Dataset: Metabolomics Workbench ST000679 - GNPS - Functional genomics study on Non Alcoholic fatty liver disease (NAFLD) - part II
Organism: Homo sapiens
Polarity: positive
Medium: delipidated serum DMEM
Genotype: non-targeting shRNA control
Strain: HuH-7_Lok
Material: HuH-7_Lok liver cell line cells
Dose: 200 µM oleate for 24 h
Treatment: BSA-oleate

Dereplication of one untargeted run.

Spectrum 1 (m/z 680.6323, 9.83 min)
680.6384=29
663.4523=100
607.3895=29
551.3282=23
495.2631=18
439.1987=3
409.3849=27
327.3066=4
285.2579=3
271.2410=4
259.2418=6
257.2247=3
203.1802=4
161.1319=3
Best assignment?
No annotation.

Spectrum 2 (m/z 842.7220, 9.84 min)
842.7227=100 C53H96NO6+ precursor
825.6973=28 C53H93O6+ (loss of NH3)
601.5194=12 C39H69O4+
599.5052=17 C39H67O4+
597.4882=7 C39H65O4+
575.5034=46 C37H67O4+
573.4880=68 C37H65O4+
571.4731=43 C37H63O4+
547.4728=27 C35H63O4+
545.4577=36 C35H61O4+
543.4429=20 C35H59O4+
521.4571=28 C33H61O4+
519.4417=39 C33H59O4+
311.2596=9 C19H35O3+
Which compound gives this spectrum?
Level 3: TG 50:5 | C53H92O6 | [M+NH4]+. Sum composition; the individual chains are not resolved.

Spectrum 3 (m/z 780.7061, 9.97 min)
780.7062=100 C48H94NO6+ precursor
591.5327=5 C38H71O4+
577.5202=26 C37H69O4+
563.5044=38 C36H67O4+
549.4891=35 C35H65O4+
537.4886=24 C34H65O4+
535.4731=62 C34H63O4+
523.4732=19 C33H63O4+
521.4578=51 C33H61O4+
509.4573=75 C32H61O4+
507.4416=64 C32H59O4+
495.4427=32 C31H59O4+
493.4264=13 C31H57O4+
481.4259=47 C30H57O4+
Best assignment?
Lipid: TG 45:1 (C48H90O6, [M+NH4]+).

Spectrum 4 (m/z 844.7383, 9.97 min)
844.7373=84 C53H98NO6+ precursor
827.7116=47 C53H95O6+ (loss of NH3)
603.5334=20 C39H71O4+
601.5177=55 C39H69O4+
599.5034=18 C39H67O4+
575.5010=68 C37H67O4+
573.4860=100 C37H65O4+
549.4897=15 C35H65O4+
547.4703=95 C35H63O4+
545.4553=67 C35H61O4+
521.4570=16 C33H61O4+
519.4409=15 C33H59O4+
339.2896=12 C21H39O3+
311.2581=17 C19H35O3+
Annotation?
[M+NH4]+ of TG 50:4, C53H94O6 (rule-based lipid annotation).

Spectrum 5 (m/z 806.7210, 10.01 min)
806.7227=75 C50H96NO6+ precursor
603.5361=16 C39H71O4+
589.5202=22 C38H69O4+
577.5198=16 C37H69O4+
575.5037=35 C37H67O4+
563.5042=47 C36H67O4+
561.4884=50 C36H65O4+
549.4883=48 C35H65O4+
547.4726=48 C35H63O4+
535.4719=100 C34H63O4+
533.4576=39 C34H61O4+
521.4572=59 C33H61O4+
509.4567=32 C32H61O4+
507.4412=72 C32H59O4+
Annotation?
[M+NH4]+ of TG 47:2, C50H92O6 (rule-based lipid annotation).

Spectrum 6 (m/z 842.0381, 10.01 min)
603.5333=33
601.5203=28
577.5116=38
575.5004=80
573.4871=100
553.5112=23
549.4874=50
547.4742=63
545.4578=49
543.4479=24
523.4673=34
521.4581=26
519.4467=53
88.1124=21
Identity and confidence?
No annotation.

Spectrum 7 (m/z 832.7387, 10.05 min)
832.7376=99 C52H98NO6+ precursor
815.7128=18 C52H95O6+ (loss of NH3)
603.5350=18 C39H71O4+
589.5204=33 C38H69O4+
587.5043=22 C38H67O4+
575.5043=57 C37H67O4+
573.4888=29 C37H65O4+
563.5045=42 C36H67O4+
561.4881=100 C36H65O4+
559.4735=16 C36H63O4+
549.4894=20 C35H65O4+
547.4727=63 C35H63O4+
535.4729=62 C34H63O4+
533.4573=70 C34H61O4+
Identity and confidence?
[M+NH4]+ of TG 49:3, C52H94O6 (rule-based lipid annotation).

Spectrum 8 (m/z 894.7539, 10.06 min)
894.7531=100 C57H100NO6+ precursor
877.7276=20 C57H97O6+ (loss of NH3)
649.5186=10 C43H69O4+
625.5184=9 C41H69O4+
623.5038=27 C41H67O4+
621.4880=20 C41H65O4+
595.4720=12 C39H63O4+
573.4869=8 C37H65O4+
571.4709=8 C37H63O4+
549.4873=75 C35H65O4+
547.4713=5 C35H63O4+
313.2743=5 C19H37O3+
311.2403=10
293.2269=4 C22H29+
What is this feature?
Lipid: TG 54:7 (C57H96O6, [M+NH4]+). Sum composition; the individual chains are not resolved.

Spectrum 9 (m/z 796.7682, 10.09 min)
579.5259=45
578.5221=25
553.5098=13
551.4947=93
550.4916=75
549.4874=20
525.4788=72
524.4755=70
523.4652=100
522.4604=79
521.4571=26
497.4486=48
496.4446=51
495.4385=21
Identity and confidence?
No confident match or formula.

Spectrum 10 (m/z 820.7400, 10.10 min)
820.7361=49 C51H98NO6+ precursor
818.1202=7
803.7116=24 C51H95O6+ (loss of NH3)
603.5317=52 C39H71O4+
577.5156=45 C37H69O4+
575.5005=74 C37H67O4+
549.4855=100 C35H65O4+
547.4696=59 C35H63O4+
523.4733=21 C33H63O4+
521.4542=83 C33H61O4+
339.2892=6 C21H39O3+
285.2426=5 C17H33O3+
265.2523=7 C18H33O+
237.2211=8 C16H29O+
Which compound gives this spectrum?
[M+NH4]+ of TG 48:2, C51H94O6 (rule-based lipid annotation).

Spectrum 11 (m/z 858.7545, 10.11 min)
858.7524=100 C54H100NO6+ precursor
841.7283=21 C54H97O6+ (loss of NH3)
601.5191=13 C39H69O4+
599.5020=10 C39H67O4+
589.5181=21 C38H69O4+
587.5030=41 C38H67O4+
575.5042=19 C37H67O4+
573.4882=25 C37H65O4+
563.5040=10 C36H67O4+
561.4880=40 C36H65O4+
559.4720=35 C36H63O4+
549.4875=9 C35H65O4+
547.4725=10 C35H63O4+
535.4725=37 C34H63O4+
Identity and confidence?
Lipid: TG 51:4 (C54H96O6, [M+NH4]+).

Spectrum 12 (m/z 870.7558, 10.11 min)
870.7534=100 C55H100NO6+ precursor
853.7281=42 C55H97O6+ (loss of NH3)
627.5352=13 C41H71O4+
603.5337=51 C39H71O4+
601.5182=74 C39H69O4+
599.5034=52 C39H67O4+
597.4880=13 C39H65O4+
575.5034=33 C37H67O4+
573.4879=50 C37H65O4+
571.4719=50 C37H63O4+
549.4878=47 C35H65O4+
547.4719=74 C35H63O4+
339.2906=13 C21H39O3+
311.2587=12 C19H35O3+
Best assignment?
Lipid: TG 52:5 (C55H96O6, [M+NH4]+).

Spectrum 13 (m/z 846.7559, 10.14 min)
846.7512=53 C53H100NO6+ precursor
844.0522=7
829.7256=37 C53H97O6+ (loss of NH3)
603.5307=50
601.5157=36 C39H69O4+
577.5099=11 C36H67NO4+•
575.4995=100
573.4846=31 C37H65O4+
549.4848=47 C35H65O4+
547.4685=90
521.4550=17 C33H61O4+
339.2885=13 C21H39O3+
311.2576=10 C19H35O3+
237.2206=9 C16H29O+
Best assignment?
Lipid: TG 50:3 (C53H96O6, [M+NH4]+). Only the total of carbons and double bonds is known.

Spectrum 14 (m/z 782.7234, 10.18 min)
782.7229=100 C48H96NO6+ precursor
579.5377=3
565.5188=10 C36H69O4+
551.5028=20 C35H67O4+
537.4883=49 C34H65O4+
523.4722=40 C33H63O4+
509.4566=68 C32H61O4+
495.4406=13 C31H59O4+
481.4245=6 C30H57O4+
Identity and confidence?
[M+NH4]+ of TG 45:0, C48H92O6 (rule-based lipid annotation).

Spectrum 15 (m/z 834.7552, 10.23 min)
834.7537=71 C52H100NO6+ precursor
817.7291=18 C52H97O6+ (loss of NH3)
603.5347=40 C39H71O4+
591.5340=17 C38H71O4+
589.5184=56 C38H69O4+
577.5179=40 C37H69O4+
575.5023=74 C37H67O4+
563.5021=100 C36H67O4+
561.4871=64 C36H65O4+
549.4865=79 C35H65O4+
547.4722=30 C35H63O4+
537.4897=28 C34H65O4+
535.4707=99 C34H63O4+
521.4572=9 C33H61O4+
Annotation?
triacylglycerol; TG 49:2; C52H96O6; [M+NH4]+.

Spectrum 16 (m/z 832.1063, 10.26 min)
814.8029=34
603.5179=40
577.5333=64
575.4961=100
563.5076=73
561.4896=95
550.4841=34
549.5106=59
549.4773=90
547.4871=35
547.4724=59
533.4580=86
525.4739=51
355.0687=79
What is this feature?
Not annotated.

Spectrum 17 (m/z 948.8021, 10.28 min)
948.7986=100 C61H106NO6+ precursor
945.7654=4
931.7736=32 C61H103O6+ (loss of NH3)
651.5321=3 C43H71O4+
649.5172=57 C43H69O4+
627.5348=6 C41H71O4+
625.5189=7 C41H69O4+
603.5323=83 C39H71O4+
601.5181=8 C39H69O4+
575.4955=4
339.2894=11 C21H39O3+
311.2377=12 C22H31O+
293.2273=6 C22H29+
265.2519=4 C18H33O+
Which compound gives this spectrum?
triacylglycerol; TG 58:8; C61H102O6; [M+NH4]+.

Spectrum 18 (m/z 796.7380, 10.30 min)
796.7391=66 C49H98NO6+ precursor
579.5360=6 C37H71O4+
551.5042=69 C35H67O4+
523.4723=100 C33H63O4+
495.4416=10 C31H59O4+
Best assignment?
Lipid: TG 46:0 (C49H94O6, [M+NH4]+).

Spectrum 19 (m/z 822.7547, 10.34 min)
822.7541=72 C51H100NO6+ precursor
805.7294=3
605.5510=3
579.5320=3
577.5194=66 C37H69O4+
551.5036=72 C35H67O4+
549.4876=100 C35H65O4+
523.4722=68 C33H63O4+
521.4577=10 C33H61O4+
313.2741=5 C19H37O3+
239.2368=3
What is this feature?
Lipid: TG 48:1 (C51H96O6, [M+NH4]+).

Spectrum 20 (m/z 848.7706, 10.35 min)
848.7700=56 C53H102NO6+ precursor
846.0622=5
831.7453=18 C53H99O6+ (loss of NH3)
603.5336=53 C39H71O4+
577.5173=89 C37H69O4+
575.5021=74 C37H67O4+
551.5064=18 C35H67O4+
549.4867=100 C35H65O4+
547.4733=10 C35H63O4+
523.4729=6 C33H63O4+
339.2901=7 C21H39O3+
313.2744=8 C19H37O3+
265.2529=6 C18H33O+
237.2217=5 C16H29O+
Best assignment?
triacylglycerol; TG 50:2; C53H98O6; [M+NH4]+.

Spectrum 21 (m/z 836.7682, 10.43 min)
836.7693=76 C52H102NO6+ precursor
834.0981=3
819.7437=5 C52H99O6+ (loss of NH3)
605.5497=5 C39H73O4+
591.5350=30 C38H71O4+
577.5188=80 C37H69O4+
565.5194=37 C36H69O4+
563.5028=100 C36H67O4+
551.5040=37 C35H67O4+
549.4882=49 C35H65O4+
537.4871=92 C34H65O4+
535.4734=12 C34H63O4+
523.4726=5 C33H63O4+
313.2738=3
Annotation?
Lipid: TG 49:1 (C52H98O6, [M+NH4]+).

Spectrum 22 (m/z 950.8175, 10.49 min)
950.8157=100 C61H108NO6+ precursor
947.7799=2
933.7934=17 C61H105O6+ (loss of NH3)
677.5455=3
651.5347=21 C43H71O4+
649.5189=8 C43H69O4+
629.5461=4
627.5349=41 C41H71O4+
605.5497=28 C39H73O4+
603.5352=21 C39H71O4+
601.5202=4 C39H69O4+
339.2896=7 C21H39O3+
289.2520=3 C20H33O+
271.2423=3 C20H31+
What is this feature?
Level 3: TG 58:7 | C61H104O6 | [M+NH4]+.

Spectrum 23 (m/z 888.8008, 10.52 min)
888.7993=100 C56H106NO6+ precursor
871.7742=12 C56H103O6+ (loss of NH3)
629.5499=7 C41H73O4+
617.5497=12 C40H73O4+
615.5354=19 C40H71O4+
603.5341=63 C39H71O4+
601.5189=12 C39H69O4+
591.5343=20 C38H71O4+
589.5180=89 C38H69O4+
577.5186=18 C37H69O4+
575.5045=10 C37H67O4+
565.5200=8 C36H69O4+
563.5025=14 C36H67O4+
339.2903=5 C21H39O3+
Annotation?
[M+NH4]+ of TG 53:3, C56H102O6 (rule-based lipid annotation).

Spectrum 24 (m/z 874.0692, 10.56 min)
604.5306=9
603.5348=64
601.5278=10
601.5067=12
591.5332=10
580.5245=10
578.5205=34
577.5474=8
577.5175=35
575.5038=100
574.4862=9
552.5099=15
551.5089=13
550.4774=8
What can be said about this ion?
Not annotated.

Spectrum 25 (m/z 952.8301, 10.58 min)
952.8317=100 C61H110NO6+ precursor
935.8066=16 C61H107O6+ (loss of NH3)
681.5792=3 C45H77O4+
679.5636=3 C45H75O4+
655.5662=3 C43H75O4+
653.5507=17 C43H73O4+
631.5659=3 C41H75O4+
629.5502=24 C41H73O4+
627.5340=9 C41H71O4+
603.5351=13 C39H71O4+
601.5201=2 C39H69O4+
577.5198=5 C37H69O4+
575.5034=4 C37H67O4+
339.2893=3 C21H39O3+
Annotation?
triacylglycerol; TG 58:6; C61H106O6; [M+NH4]+. Sum composition; the individual chains are not resolved.

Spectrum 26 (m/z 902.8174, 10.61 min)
902.8127=70 C57H108NO6+ precursor
885.7874=38 C57H105O6+ (loss of NH3)
631.5643=16 C41H75O4+
629.5472=27 C41H73O4+
605.5319=13
605.3279=11
604.9515=12
604.5703=12 C39H74NO3+
603.5311=100 C39H71O4+
601.5184=10 C39H69O4+
577.5159=32 C37H69O4+
575.5016=15 C37H67O4+
339.2890=10 C21H39O3+
265.2520=9 C18H33O+
Identity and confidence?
Lipid: TG 54:3 (C57H104O6, [M+NH4]+). Sum composition; the individual chains are not resolved.

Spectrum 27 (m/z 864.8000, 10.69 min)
864.7971=100 C54H106NO6+ precursor
847.7711=4 C54H103O6+ (loss of NH3)
619.5612=3
605.5492=20 C39H73O4+
593.5493=12 C38H73O4+
591.5330=86 C38H71O4+
579.5336=23 C37H71O4+
577.5178=85 C37H69O4+
565.5173=90 C36H69O4+
563.5021=43 C36H67O4+
551.5024=10 C35H67O4+
549.4861=4 C35H65O4+
537.4861=3
Which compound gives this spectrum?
[M+NH4]+ of TG 51:1, C54H102O6 (rule-based lipid annotation).

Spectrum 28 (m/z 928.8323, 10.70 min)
928.8292=100 C59H110NO6+ precursor
911.8028=60 C59H107O6+ (loss of NH3)
893.7943=18 C59H105O5+ (loss of H2O + NH3)
657.5817=11 C43H77O4+
655.5639=46 C43H75O4+
631.5656=27 C41H75O4+
629.5477=83 C41H73O4+
627.5337=26 C41H71O4+
605.5471=48 C39H73O4+
603.5321=61 C39H71O4+
601.5187=20 C39H69O4+
577.5168=52 C37H69O4+
339.2898=13 C21H39O3+
317.2845=12 C22H37O+
What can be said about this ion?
Level 3: TG 56:4 | C59H106O6 | [M+NH4]+.

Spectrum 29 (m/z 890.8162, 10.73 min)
890.8136=87 C56H108NO6+ precursor
873.7883=9 C56H105O6+ (loss of NH3)
631.5654=5 C41H75O4+
619.5651=10 C40H75O4+
617.5490=29 C40H73O4+
605.5485=34 C39H73O4+
603.5326=65 C39H71O4+
593.5468=5 C38H73O4+
591.5318=100 C38H71O4+
589.5177=30 C38H69O4+
577.5179=27 C37H69O4+
575.5018=5 C37H67O4+
565.5172=10 C36H69O4+
563.5024=10 C36H67O4+
Which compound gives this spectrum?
Level 3: TG 53:2 | C56H104O6 | [M+NH4]+. Only the total of carbons and double bonds is known.

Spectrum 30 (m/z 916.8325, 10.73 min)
916.8310=100 C58H110NO6+ precursor
899.8065=23 C58H107O6+ (loss of NH3)
643.5659=20 C42H75O4+
631.5652=27 C41H75O4+
629.5496=33 C41H73O4+
619.5645=10 C40H75O4+
617.5485=95 C40H73O4+
615.5347=16 C40H71O4+
605.5483=15 C39H73O4+
603.5334=68 C39H71O4+
591.5334=41 C38H71O4+
589.5186=26 C38H69O4+
577.5189=10 C37H69O4+
565.5184=8 C36H69O4+
What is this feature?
[M+NH4]+ of TG 55:3, C58H106O6 (rule-based lipid annotation).
